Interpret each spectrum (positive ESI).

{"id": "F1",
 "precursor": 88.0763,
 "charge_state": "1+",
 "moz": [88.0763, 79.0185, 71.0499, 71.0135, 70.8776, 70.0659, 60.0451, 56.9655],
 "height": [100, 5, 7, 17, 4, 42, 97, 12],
 "ann": ["precursor", "", "C4H7O+", "", "", "C4H8N+", "C2H6NO+", ""]}
ID: Likely formula C4H9NO ([M+H]+, ion C4H10NO+). It comes off at 0.3 min.
Chance of each structure for C4H9NO [M+H]+: N-ethylacetamide, CCNC(C)=O (43%) | 3-methylazetidin-2-ol, CC1CNC1O (6%) | 1-methylazetidin-2-ol, CN1CCC1O (6%) | 2-methylazetidin-2-ol, CC1(O)CCN1 (4%) | other (41%)

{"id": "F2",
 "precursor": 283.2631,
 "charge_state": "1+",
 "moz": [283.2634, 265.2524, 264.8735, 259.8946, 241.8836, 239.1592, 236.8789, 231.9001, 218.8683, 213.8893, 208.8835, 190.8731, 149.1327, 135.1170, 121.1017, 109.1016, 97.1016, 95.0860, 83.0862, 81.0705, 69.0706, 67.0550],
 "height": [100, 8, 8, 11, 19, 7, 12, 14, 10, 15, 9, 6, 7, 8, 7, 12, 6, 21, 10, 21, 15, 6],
 "ann": ["precursor", "", "", "", "", "", "", "", "", "", "", "", "C11H17+", "C10H15+", "C9H13+", "C8H13+", "C7H13+", "C7H11+", "C6H11+", "C6H9+", "C5H9+", "C5H7+"]}
ID: Ion formula C18H35O2+; adduct and structure open. It comes off at 0.6 min.

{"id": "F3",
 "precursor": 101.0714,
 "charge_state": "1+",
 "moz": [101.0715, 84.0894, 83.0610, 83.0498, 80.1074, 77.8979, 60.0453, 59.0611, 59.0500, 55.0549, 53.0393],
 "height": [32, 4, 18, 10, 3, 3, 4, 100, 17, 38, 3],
 "ann": ["precursor", "", "C4H7N2+", "", "", "", "C2H6NO+", "C2H7N2+", "C3H7O+", "", ""]}
ID: Likely formula C4H8N2O ([M+H]+, ion C4H9N2O+). It comes off at 0.1 min.
Chance of each structure for C4H8N2O [M+H]+: N'-ethenylacetohydrazide, C=CNNC(C)=O (11%) | other (89%)

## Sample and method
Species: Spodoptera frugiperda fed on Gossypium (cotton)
MS platform: Q Exactive
Preparation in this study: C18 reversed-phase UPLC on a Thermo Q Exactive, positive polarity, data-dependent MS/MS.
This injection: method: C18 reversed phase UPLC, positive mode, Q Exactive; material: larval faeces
Title: Massive Cotton pos gutcontent faeces
Repository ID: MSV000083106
